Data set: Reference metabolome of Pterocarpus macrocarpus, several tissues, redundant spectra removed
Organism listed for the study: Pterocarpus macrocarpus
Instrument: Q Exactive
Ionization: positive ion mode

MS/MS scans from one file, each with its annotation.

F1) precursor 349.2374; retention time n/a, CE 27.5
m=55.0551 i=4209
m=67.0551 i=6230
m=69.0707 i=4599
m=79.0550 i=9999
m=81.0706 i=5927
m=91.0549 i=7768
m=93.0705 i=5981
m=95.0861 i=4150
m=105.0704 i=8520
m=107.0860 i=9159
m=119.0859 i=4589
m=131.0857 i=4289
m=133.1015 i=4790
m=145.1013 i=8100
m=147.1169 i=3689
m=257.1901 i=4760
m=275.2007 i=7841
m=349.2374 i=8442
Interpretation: Ion formula C21H33O4+; adduct and structure open.
Peaks:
- 349.2374: C21H33O4+ (precursor)
- 275.2007: C18H27O2+ loss of C3H6O2
- 257.1901: C18H25O+ loss of C3H8O3
- 147.1169: C11H15+
- 145.1013: C11H13+
- 133.1015: C10H13+
- 131.0857: C10H11+
- 119.0859: C9H11+
- 107.0860: C8H11+
- 105.0704: C8H9+
- 95.0861: C7H11+
- 93.0705: C7H9+
- 91.0549: C7H7+
- 81.0706: C6H9+
- 79.0550: C6H7+
- 69.0707: C5H9+
- 67.0551: C5H7+
- 55.0551: C4H7+
Chance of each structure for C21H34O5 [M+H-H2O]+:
- CCC=CCC1C(=O)C=CC1CCCCCCCC(=O)OCC(O)CO, p=0.38
- something else, p=0.62

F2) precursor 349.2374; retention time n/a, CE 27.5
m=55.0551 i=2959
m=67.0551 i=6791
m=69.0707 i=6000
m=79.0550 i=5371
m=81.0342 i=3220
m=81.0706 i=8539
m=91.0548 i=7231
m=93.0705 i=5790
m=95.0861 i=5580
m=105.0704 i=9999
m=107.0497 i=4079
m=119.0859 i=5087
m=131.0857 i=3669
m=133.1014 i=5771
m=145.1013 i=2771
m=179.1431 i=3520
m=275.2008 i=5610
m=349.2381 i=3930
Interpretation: Ion formula C21H33O4+; adduct and structure open.
Peaks:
- 349.2381: C21H33O4+ (precursor)
- 275.2008: C18H27O2+ loss of C3H6O2
- 179.1431: C12H19O+
- 145.1013: C11H13+
- 133.1014: C10H13+
- 131.0857: C10H11+
- 119.0859: C9H11+
- 107.0497: C7H7O+
- 105.0704: C8H9+
- 95.0861: C7H11+
- 93.0705: C7H9+
- 91.0548: C7H7+
- 81.0706: C6H9+
- 81.0342: C5H5O+
- 79.0550: C6H7+
- 69.0707: C5H9+
- 67.0551: C5H7+
- 55.0551: C4H7+
Chance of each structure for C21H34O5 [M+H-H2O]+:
- CCC=CCC1C(=O)C=CC1CCCCCCCC(=O)OCC(O)CO, p=0.38
- something else, p=0.62

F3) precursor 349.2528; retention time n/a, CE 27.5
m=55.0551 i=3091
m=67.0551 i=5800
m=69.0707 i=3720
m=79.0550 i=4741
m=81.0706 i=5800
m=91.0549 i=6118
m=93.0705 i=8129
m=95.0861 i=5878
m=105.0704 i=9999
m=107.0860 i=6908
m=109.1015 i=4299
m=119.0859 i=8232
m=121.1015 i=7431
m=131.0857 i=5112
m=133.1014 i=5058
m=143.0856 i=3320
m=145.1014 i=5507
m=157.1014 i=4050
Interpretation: Ion formula C25H33O+; adduct and structure open.
Peaks:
- 157.1014: C12H13+
- 145.1014: C11H13+
- 143.0856: C11H11+
- 133.1014: C10H13+
- 131.0857: C10H11+
- 121.1015: C9H13+
- 119.0859: C9H11+
- 109.1015: C8H13+
- 107.0860: C8H11+
- 105.0704: C8H9+
- 95.0861: C7H11+
- 93.0705: C7H9+
- 91.0549: C7H7+
- 81.0706: C6H9+
- 79.0550: C6H7+
- 69.0707: C5H9+
- 67.0551: C5H7+
- 55.0551: C4H7+
Chance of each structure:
- CC(C=O)=CC=CC=C(C)C=CC=C(C)C=CC1C(C)=CC(O)CC1(C)C as [M+H-H2O]+, p=0.09
- CC(C=O)=CC=CC=C(C)C=CC=C(C)C=CC1C(C)=CC=CC1(C)C as [M+H]+ (in silico), p=0.04
- CC(C)=CC=CC(C)=CC=CC(C)=CC=CC=C(C)C=CC=C(C)C=O as [M+H]+ (in silico), p=0.03
- something else, p=0.84

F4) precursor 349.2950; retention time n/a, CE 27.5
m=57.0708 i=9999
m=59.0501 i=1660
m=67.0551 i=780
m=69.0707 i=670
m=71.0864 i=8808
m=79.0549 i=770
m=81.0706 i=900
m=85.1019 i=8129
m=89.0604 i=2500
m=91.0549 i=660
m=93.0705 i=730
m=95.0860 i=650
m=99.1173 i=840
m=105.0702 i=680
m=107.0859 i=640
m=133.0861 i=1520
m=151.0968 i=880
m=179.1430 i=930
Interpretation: Likely formula C19H40O5 ([M+H]+, ion C19H41O5+). Likely class: Organooxygen compounds.
Peaks:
- 179.1430: C12H19O+
- 151.0968: C6H15O4+
- 107.0859: C8H11+
- 105.0702: C8H9+
- 99.1173: C7H15+
- 95.0860: C7H11+
- 93.0705: C7H9+
- 91.0549: C7H7+
- 85.1019: C6H13+
- 81.0706: C6H9+
- 79.0549: C6H7+
- 71.0864: C5H11+
- 69.0707: C5H9+
- 67.0551: C5H7+
- 59.0501: C3H7O+
- 57.0708: C4H9+
Chance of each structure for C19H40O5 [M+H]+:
- 2-[2-[2-(2-undecoxyethoxy)ethoxy]ethoxy]ethanol, CCCCCCCCCCCOCCOCCOCCOCCO, p=0.06
- CCCCCCCCCCOCC(C)OCCOCCOCCO (in silico), p=0.04
- something else, p=0.90

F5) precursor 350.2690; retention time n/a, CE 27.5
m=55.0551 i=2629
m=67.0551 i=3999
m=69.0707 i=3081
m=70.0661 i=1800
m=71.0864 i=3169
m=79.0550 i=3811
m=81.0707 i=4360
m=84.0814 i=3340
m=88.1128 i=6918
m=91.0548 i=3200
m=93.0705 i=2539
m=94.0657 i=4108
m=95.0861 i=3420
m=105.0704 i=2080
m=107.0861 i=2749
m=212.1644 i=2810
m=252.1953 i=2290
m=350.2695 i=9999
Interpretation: Ion formula C21H36NO3+; adduct and structure open.
Peaks:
- 350.2695: C21H36NO3+ (precursor)
- 212.1644: C12H22NO2+
- 107.0861: C8H11+
- 105.0704: C8H9+
- 95.0861: C7H11+
- 94.0657: C6H8N+
- 93.0705: C7H9+
- 91.0548: C7H7+
- 88.1128: C5H14N+
- 84.0814: C5H10N+
- 81.0707: C6H9+
- 79.0550: C6H7+
- 71.0864: C5H11+
- 70.0661: C4H8N+
- 69.0707: C5H9+
- 67.0551: C5H7+
- 55.0551: C4H7+

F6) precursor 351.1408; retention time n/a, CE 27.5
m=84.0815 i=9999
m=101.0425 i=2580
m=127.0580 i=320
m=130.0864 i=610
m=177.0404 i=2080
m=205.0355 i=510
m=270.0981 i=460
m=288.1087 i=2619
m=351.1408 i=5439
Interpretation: Likely formula C14H26N2O4S2 ([M+H]+, ion C14H27N2O4S2+).
Peaks:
- 351.1408: C14H27N2O4S2+ (precursor)
- 288.1087: C13H22NO2S2+ loss of CH5NO2
- 270.0981: C13H20NOS2+ loss of CH7NO3
- 205.0355: C8H13O2S2+
- 177.0404: C7H13OS2+
- 130.0864: C6H12NO2+
- 101.0425: C5H9S+
- 84.0815: C5H10N+

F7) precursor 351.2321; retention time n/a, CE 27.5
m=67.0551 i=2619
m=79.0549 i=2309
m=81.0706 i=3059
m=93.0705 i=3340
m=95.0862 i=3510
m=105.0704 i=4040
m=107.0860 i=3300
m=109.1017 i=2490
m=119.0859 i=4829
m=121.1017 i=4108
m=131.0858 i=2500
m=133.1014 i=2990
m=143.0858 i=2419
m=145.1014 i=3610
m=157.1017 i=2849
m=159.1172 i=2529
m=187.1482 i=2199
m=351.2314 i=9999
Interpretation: Ion formula C24H31O2+; adduct and structure open.
Peaks:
- 351.2314: C24H31O2+ (precursor)
- 187.1482: C14H19+
- 159.1172: C12H15+
- 157.1017: C12H13+
- 145.1014: C11H13+
- 143.0858: C11H11+
- 133.1014: C10H13+
- 131.0858: C10H11+
- 121.1017: C9H13+
- 119.0859: C9H11+
- 109.1017: C8H13+
- 107.0860: C8H11+
- 105.0704: C8H9+
- 95.0862: C7H11+
- 93.0705: C7H9+
- 81.0706: C6H9+
- 79.0549: C6H7+
- 67.0551: C5H7+
Chance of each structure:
- Bufalin, CC12CCC(O)CC1CCC1C2CCC2(C)C(c3ccc(=O)oc3)CCC12O as [M+H-2H2O]+, p=0.07
- CC1=CC2=CCC3C(C(O)CC4(C)C3C3CC3C43CCC(=O)O3)C2(C)CC1 as [M+H-H2O]+, p=0.04
- something else, p=0.89

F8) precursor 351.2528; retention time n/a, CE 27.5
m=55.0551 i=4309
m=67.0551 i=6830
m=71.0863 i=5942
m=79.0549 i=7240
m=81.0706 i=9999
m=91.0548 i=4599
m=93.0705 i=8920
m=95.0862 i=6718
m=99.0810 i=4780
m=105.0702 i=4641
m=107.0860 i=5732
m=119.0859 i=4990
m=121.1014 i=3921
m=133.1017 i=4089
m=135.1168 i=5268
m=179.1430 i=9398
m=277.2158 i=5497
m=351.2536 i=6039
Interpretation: Ion formula C21H35O4+; adduct and structure open.
Peaks:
- 351.2536: C21H35O4+ (precursor)
- 179.1430: C12H19O+
- 135.1168: C10H15+
- 133.1017: C10H13+
- 121.1014: C9H13+
- 119.0859: C9H11+
- 107.0860: C8H11+
- 105.0702: C8H9+
- 99.0810: C6H11O+
- 95.0862: C7H11+
- 93.0705: C7H9+
- 91.0548: C7H7+
- 81.0706: C6H9+
- 79.0549: C6H7+
- 71.0863: C5H11+
- 67.0551: C5H7+
- 55.0551: C4H7+

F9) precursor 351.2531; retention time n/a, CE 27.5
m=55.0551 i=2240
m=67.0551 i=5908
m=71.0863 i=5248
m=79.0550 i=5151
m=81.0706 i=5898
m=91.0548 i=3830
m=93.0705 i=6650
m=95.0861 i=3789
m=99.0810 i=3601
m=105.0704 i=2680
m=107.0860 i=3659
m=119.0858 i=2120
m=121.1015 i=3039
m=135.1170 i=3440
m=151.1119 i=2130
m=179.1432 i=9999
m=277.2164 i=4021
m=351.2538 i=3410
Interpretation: Ion formula C21H35O4+; adduct and structure open.
Peaks:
- 351.2538: C21H35O4+ (precursor)
- 277.2164: C18H29O2+ loss of C3H6O2
- 179.1432: C12H19O+
- 151.1119: C10H15O+
- 135.1170: C10H15+
- 121.1015: C9H13+
- 119.0858: C9H11+
- 107.0860: C8H11+
- 105.0704: C8H9+
- 99.0810: C6H11O+
- 95.0861: C7H11+
- 93.0705: C7H9+
- 91.0548: C7H7+
- 81.0706: C6H9+
- 79.0550: C6H7+
- 71.0863: C5H11+
- 67.0551: C5H7+
- 55.0551: C4H7+

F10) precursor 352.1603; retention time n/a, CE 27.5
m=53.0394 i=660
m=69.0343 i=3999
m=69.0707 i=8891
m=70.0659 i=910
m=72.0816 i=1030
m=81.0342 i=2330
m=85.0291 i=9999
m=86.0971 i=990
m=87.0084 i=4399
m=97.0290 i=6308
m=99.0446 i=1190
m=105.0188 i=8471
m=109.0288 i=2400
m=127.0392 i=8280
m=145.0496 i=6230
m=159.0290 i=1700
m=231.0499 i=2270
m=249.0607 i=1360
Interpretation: Likely formula C14H22O9 ([M+NH4]+, ion C14H26NO9+).
Peaks:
- 249.0607: C9H13O8+
- 159.0290: C6H7O5+
- 145.0496: C6H9O4+
- 127.0392: C6H7O3+
- 109.0288: C6H5O2+
- 105.0188: C3H5O4+
- 99.0446: C5H7O2+
- 97.0290: C5H5O2+
- 87.0084: C3H3O3+
- 85.0291: C4H5O2+
- 81.0342: C5H5O+
- 69.0707: C5H9+
- 69.0343: C4H5O+
- 53.0394: C4H5+
Chance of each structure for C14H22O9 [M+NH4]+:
- CC(C)=CCOC1OC(COC(=O)CC(=O)O)C(O)C(O)C1O (in silico), p=0.10
- C=CC(C)(C)OC1OC(COC(=O)CC(=O)O)C(O)C(O)C1O (in silico), p=0.04
- something else, p=0.86

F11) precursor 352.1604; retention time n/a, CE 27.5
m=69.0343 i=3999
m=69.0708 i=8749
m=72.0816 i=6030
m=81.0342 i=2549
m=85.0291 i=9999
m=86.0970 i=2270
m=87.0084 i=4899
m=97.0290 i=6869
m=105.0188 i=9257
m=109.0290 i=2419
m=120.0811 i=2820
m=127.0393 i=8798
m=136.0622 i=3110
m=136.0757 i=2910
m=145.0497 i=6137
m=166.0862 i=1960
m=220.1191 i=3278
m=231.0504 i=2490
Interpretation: Ion formula C14H26NO9+; adduct and structure open.
Peaks:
- 220.1191: C9H18NO5+
- 166.0862: C9H12NO2+
- 145.0497: C6H9O4+
- 127.0393: C6H7O3+
- 109.0290: C6H5O2+
- 105.0188: C3H5O4+
- 97.0290: C5H5O2+
- 87.0084: C3H3O3+
- 85.0291: C4H5O2+
- 81.0342: C5H5O+
- 69.0708: C5H9+
- 69.0343: C4H5O+

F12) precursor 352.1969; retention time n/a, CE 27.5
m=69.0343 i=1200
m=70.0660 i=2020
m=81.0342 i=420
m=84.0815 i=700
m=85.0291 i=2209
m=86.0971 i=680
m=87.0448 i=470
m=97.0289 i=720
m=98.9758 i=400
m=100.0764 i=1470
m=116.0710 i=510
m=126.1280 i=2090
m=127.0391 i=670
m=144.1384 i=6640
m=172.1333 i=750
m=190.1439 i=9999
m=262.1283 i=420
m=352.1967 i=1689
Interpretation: Likely formula C15H29NO8 ([M+H]+, ion C15H30NO8+).
Peaks:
- 352.1967: C15H30NO8+ (precursor)
- 262.1283: C11H20NO6+ loss of C4H10O2
- 190.1439: C9H20NO3+
- 172.1333: C9H18NO2+
- 144.1384: C8H18NO+
- 127.0391: C6H7O3+
- 126.1280: C8H16N+
- 116.0710: C5H10NO2+
- 100.0764: C5H10NO+
- 97.0289: C5H5O2+
- 87.0448: C4H7O2+
- 86.0971: C5H12N+
- 85.0291: C4H5O2+
- 84.0815: C5H10N+
- 81.0342: C5H5O+
- 70.0660: C4H8N+
- 69.0343: C4H5O+

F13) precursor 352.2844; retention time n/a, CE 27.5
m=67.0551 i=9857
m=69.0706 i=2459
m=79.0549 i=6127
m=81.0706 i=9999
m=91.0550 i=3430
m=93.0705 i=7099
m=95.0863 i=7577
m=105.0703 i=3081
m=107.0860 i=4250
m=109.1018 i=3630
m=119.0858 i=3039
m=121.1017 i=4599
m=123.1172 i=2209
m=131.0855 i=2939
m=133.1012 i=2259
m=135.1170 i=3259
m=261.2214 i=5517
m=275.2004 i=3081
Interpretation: Ion formula C21H38NO3+; adduct and structure open.
Peaks:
- 275.2004: C18H27O2+ loss of C3H11NO
- 261.2214: C18H29O+ loss of C3H9NO2
- 135.1170: C10H15+
- 133.1012: C10H13+
- 131.0855: C10H11+
- 123.1172: C9H15+
- 121.1017: C9H13+
- 119.0858: C9H11+
- 109.1018: C8H13+
- 107.0860: C8H11+
- 105.0703: C8H9+
- 95.0863: C7H11+
- 93.0705: C7H9+
- 91.0550: C7H7+
- 81.0706: C6H9+
- 79.0549: C6H7+
- 69.0706: C5H9+
- 67.0551: C5H7+

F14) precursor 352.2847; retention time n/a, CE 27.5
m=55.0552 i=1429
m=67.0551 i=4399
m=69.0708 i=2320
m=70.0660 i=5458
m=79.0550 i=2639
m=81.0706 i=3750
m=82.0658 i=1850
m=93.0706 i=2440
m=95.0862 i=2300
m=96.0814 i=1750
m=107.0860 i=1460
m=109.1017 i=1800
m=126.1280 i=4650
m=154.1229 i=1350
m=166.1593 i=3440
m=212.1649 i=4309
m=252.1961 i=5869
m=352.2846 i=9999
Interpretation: Ion formula C21H38NO3+; adduct and structure open.
Peaks:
- 352.2846: C21H38NO3+ (precursor)
- 252.1961: C15H26NO2+
- 212.1649: C12H22NO2+
- 166.1593: C11H20N+
- 154.1229: C9H16NO+
- 126.1280: C8H16N+
- 109.1017: C8H13+
- 107.0860: C8H11+
- 96.0814: C6H10N+
- 95.0862: C7H11+
- 93.0706: C7H9+
- 82.0658: C5H8N+
- 81.0706: C6H9+
- 79.0550: C6H7+
- 70.0660: C4H8N+
- 69.0708: C5H9+
- 67.0551: C5H7+
- 55.0552: C4H7+

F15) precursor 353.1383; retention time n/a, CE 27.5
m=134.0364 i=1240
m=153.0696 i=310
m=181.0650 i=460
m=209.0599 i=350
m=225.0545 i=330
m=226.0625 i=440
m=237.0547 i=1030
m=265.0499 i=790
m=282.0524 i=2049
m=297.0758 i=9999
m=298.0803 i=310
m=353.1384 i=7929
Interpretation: Ion formula C21H21O5+; adduct and structure open.
Peaks:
- 353.1384: C21H21O5+ (precursor)
- 297.0758: C17H13O5+ loss of C4H8
- 282.0524: C16H10O5+•
- 265.0499: C16H9O4+ loss of C5H12O
- 237.0547: C15H9O3+
- 181.0650: C13H9O+
- 134.0364: C8H6O2+•

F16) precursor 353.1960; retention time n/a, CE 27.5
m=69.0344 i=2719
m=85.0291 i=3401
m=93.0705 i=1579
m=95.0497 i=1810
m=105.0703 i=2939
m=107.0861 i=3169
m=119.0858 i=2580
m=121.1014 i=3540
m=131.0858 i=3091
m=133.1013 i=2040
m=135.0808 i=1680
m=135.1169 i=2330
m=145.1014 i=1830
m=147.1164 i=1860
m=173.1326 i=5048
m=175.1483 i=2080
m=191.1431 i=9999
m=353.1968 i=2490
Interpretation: Ion formula C19H29O6+; adduct and structure open.
Peaks:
- 353.1968: C19H29O6+ (precursor)
- 191.1431: C13H19O+
- 175.1483: C13H19+
- 173.1326: C13H17+
- 147.1164: C11H15+
- 145.1014: C11H13+
- 135.1169: C10H15+
- 135.0808: C9H11O+
- 133.1013: C10H13+
- 131.0858: C10H11+
- 121.1014: C9H13+
- 119.0858: C9H11+
- 107.0861: C8H11+
- 105.0703: C8H9+
- 95.0497: C6H7O+
- 93.0705: C7H9+
- 85.0291: C4H5O2+
- 69.0344: C4H5O+

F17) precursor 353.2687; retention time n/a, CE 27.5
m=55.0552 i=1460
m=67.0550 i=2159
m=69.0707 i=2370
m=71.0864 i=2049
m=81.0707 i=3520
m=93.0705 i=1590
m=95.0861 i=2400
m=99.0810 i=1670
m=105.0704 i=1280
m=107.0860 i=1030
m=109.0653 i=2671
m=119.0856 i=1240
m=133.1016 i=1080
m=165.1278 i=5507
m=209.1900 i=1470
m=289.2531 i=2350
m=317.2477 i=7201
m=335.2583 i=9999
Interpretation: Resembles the [M+H-H2O]+ spectrum of FA 18:2;O3 (m/z 311.2217); the precursor differs by +C3H6. 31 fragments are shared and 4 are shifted. Ion formula C21H37O4+. Treat the relationship as a lead only.
Peaks:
- 335.2583: C21H35O3+ loss of H2O
- 317.2477: C21H33O2+ loss of 2 H2O
- 165.1278: C11H17O+
- 133.1016: C10H13+
- 119.0856: C9H11+
- 109.0653: C7H9O+
- 107.0860: C8H11+
- 105.0704: C8H9+
- 95.0861: C7H11+
- 93.0705: C7H9+
- 81.0707: C6H9+
- 69.0707: C5H9+
- 67.0550: C5H7+
- 55.0552: C4H7+

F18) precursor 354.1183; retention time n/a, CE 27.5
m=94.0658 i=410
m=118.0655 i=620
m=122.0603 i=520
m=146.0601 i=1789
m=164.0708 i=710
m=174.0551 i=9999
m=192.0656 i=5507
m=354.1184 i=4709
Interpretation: Ion formula C16H20NO8+; adduct and structure open.
Peaks:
- 354.1184: C16H20NO8+ (precursor)
- 192.0656: C10H10NO3+
- 174.0551: C10H8NO2+
- 164.0708: C9H10NO2+
- 146.0601: C9H8NO+
- 122.0603: C7H8NO+
- 118.0655: C8H8N+
- 94.0658: C6H8N+

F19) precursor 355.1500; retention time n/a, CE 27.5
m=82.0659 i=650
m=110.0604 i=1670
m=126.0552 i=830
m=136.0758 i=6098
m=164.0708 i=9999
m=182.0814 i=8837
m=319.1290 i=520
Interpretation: C16H23N2O7+ fits the precursor and fragments; [M+H]+ of C16H22N2O7. Structure not assigned.
Peaks:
- 319.1290: C16H19N2O5+ loss of 2 H2O
- 182.0814: C9H12NO3+
- 164.0708: C9H10NO2+
- 136.0758: C8H10NO+
- 126.0552: C6H8NO2+
- 110.0604: C6H8NO+
- 82.0659: C5H8N+

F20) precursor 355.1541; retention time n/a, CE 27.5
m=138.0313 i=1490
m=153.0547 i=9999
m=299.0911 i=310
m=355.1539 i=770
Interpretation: Ion formula C21H23O5+; adduct and structure open. Likely class: Isoflavonoids.
Peaks:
- 355.1539: C21H23O5+ (precursor)
- 153.0547: C8H9O3+
- 138.0313: C7H6O3+•

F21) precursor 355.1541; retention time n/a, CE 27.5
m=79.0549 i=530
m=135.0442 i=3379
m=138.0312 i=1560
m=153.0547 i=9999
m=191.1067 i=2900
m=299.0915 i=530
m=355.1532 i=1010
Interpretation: Ion formula C21H23O5+; adduct and structure open.
Peaks:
- 355.1532: C21H23O5+ (precursor)
- 299.0915: C17H15O5+ loss of C4H8
- 191.1067: C12H15O2+
- 153.0547: C8H9O3+
- 138.0312: C7H6O3+•
- 135.0442: C8H7O2+
- 79.0549: C6H7+

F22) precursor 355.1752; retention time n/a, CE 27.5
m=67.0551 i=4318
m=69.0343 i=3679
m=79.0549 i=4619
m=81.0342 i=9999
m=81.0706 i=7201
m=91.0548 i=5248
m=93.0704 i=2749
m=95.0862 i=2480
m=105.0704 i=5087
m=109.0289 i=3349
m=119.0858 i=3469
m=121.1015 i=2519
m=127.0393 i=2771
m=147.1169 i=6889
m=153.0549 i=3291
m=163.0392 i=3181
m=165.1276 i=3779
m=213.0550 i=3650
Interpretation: Ion formula C18H27O7+; adduct and structure open.
Peaks:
- 165.1276: C11H17O+
- 163.0392: C9H7O3+
- 153.0549: C8H9O3+
- 147.1169: C11H15+
- 127.0393: C6H7O3+
- 121.1015: C9H13+
- 119.0858: C9H11+
- 109.0289: C6H5O2+
- 105.0704: C8H9+
- 95.0862: C7H11+
- 93.0704: C7H9+
- 91.0548: C7H7+
- 81.0706: C6H9+
- 81.0342: C5H5O+
- 79.0549: C6H7+
- 69.0343: C4H5O+
- 67.0551: C5H7+

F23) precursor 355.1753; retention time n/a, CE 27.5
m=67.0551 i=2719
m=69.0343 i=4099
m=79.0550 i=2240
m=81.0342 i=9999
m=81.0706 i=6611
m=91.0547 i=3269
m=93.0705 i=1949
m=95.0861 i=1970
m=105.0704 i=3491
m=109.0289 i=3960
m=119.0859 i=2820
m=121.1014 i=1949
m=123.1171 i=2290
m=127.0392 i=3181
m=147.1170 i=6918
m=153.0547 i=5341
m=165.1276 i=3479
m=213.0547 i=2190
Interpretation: Ion formula C18H27O7+; adduct and structure open.
Peaks:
- 165.1276: C11H17O+
- 153.0547: C8H9O3+
- 147.1170: C11H15+
- 127.0392: C6H7O3+
- 123.1171: C9H15+
- 121.1014: C9H13+
- 119.0859: C9H11+
- 109.0289: C6H5O2+
- 105.0704: C8H9+
- 95.0861: C7H11+
- 93.0705: C7H9+
- 91.0547: C7H7+
- 81.0706: C6H9+
- 81.0342: C5H5O+
- 79.0550: C6H7+
- 69.0343: C4H5O+
- 67.0551: C5H7+

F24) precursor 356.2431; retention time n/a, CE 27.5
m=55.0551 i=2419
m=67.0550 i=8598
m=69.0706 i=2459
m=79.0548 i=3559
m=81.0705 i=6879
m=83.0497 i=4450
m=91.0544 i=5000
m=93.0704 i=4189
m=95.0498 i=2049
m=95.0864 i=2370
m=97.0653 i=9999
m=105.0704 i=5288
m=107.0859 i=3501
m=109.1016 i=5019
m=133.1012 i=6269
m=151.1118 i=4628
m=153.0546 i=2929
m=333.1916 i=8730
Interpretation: Likely formula C19H30O5 ([M+NH4]+, ion C19H34NO5+).
Peaks:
- 153.0546: C8H9O3+
- 151.1118: C10H15O+
- 133.1012: C10H13+
- 109.1016: C8H13+
- 107.0859: C8H11+
- 105.0704: C8H9+
- 97.0653: C6H9O+
- 95.0864: C7H11+
- 95.0498: C6H7O+
- 93.0704: C7H9+
- 91.0544: C7H7+
- 83.0497: C5H7O+
- 81.0705: C6H9+
- 79.0548: C6H7+
- 69.0706: C5H9+
- 67.0550: C5H7+
- 55.0551: C4H7+

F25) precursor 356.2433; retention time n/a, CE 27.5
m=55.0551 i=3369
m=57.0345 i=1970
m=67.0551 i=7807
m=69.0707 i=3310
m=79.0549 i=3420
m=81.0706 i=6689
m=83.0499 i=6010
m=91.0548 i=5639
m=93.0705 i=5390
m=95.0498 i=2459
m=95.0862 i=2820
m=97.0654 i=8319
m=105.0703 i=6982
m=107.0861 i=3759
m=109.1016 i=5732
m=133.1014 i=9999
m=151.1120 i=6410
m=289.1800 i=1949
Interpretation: Likely formula C19H30O5 ([M+NH4]+, ion C19H34NO5+).
Peaks:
- 289.1800: C18H25O3+ loss of CH9NO2
- 151.1120: C10H15O+
- 133.1014: C10H13+
- 109.1016: C8H13+
- 107.0861: C8H11+
- 105.0703: C8H9+
- 97.0654: C6H9O+
- 95.0862: C7H11+
- 95.0498: C6H7O+
- 93.0705: C7H9+
- 91.0548: C7H7+
- 83.0499: C5H7O+
- 81.0706: C6H9+
- 79.0549: C6H7+
- 69.0707: C5H9+
- 67.0551: C5H7+
- 57.0345: C3H5O+
- 55.0551: C4H7+

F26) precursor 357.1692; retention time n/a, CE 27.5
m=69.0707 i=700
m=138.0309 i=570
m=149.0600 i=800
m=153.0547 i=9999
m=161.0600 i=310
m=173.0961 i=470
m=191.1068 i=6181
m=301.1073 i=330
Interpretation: Likely formula C21H24O5 ([M+H]+, ion C21H25O5+). Likely class: Isoflavonoids.
Peaks:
- 191.1068: C12H15O2+
- 173.0961: C12H13O+
- 153.0547: C8H9O3+
- 149.0600: C9H9O2+
- 69.0707: C5H9+

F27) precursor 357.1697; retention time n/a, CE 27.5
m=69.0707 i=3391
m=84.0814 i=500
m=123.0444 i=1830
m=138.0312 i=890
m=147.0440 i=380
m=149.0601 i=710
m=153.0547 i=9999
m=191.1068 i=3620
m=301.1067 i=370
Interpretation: Likely formula C21H24O5 ([M+H]+, ion C21H25O5+). Likely class: Isoflavonoids.
Peaks:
- 191.1068: C12H15O2+
- 153.0547: C8H9O3+
- 149.0601: C9H9O2+
- 123.0444: C7H7O2+
- 69.0707: C5H9+

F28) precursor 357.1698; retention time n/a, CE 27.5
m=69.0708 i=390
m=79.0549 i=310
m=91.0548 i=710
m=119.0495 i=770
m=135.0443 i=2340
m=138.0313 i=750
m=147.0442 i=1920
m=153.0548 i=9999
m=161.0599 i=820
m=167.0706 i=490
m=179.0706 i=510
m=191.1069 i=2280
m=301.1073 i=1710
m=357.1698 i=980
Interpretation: Level 3: related to the [M+H]+ ion of Preglabridin, CC(C)=CCc1c(O)ccc2c1OCC(c1ccc(O)cc1O)C2, with +CH2O (+30.0106 Da). (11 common, 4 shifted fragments) So [M+H]+ of C21H24O5. The formula is firmer than the structure.
Peaks:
- 357.1698: C21H25O5+ (precursor)
- 301.1073: C17H17O5+ loss of C4H8
- 191.1069: C12H15O2+
- 179.0706: C10H11O3+
- 167.0706: C9H11O3+
- 161.0599: C10H9O2+
- 153.0548: C8H9O3+
- 147.0442: C9H7O2+
- 135.0443: C8H7O2+
- 119.0495: C8H7O+
- 91.0548: C7H7+
- 79.0549: C6H7+

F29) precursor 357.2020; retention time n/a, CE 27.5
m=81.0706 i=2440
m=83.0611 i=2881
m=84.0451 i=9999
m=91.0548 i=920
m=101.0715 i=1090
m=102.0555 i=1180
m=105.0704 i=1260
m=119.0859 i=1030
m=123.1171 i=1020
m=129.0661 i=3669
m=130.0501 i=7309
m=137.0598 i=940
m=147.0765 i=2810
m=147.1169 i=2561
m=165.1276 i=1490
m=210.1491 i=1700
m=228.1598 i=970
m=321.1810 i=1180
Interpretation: Likely formula C17H28N2O6 ([M+H]+, ion C17H29N2O6+). Likely class: Carboxylic acids and derivatives.
Peaks:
- 321.1810: C17H25N2O4+ loss of 2 H2O
- 228.1598: C12H22NO3+
- 210.1491: C12H20NO2+
- 165.1276: C11H17O+
- 147.1169: C11H15+
- 147.0765: C5H11N2O3+
- 137.0598: C8H9O2+
- 130.0501: C5H8NO3+
- 129.0661: C5H9N2O2+
- 123.1171: C9H15+
- 119.0859: C9H11+
- 105.0704: C8H9+
- 102.0555: C4H8NO2+
- 101.0715: C4H9N2O+
- 91.0548: C7H7+
- 84.0451: C4H6NO+
- 83.0611: C4H7N2+
- 81.0706: C6H9+
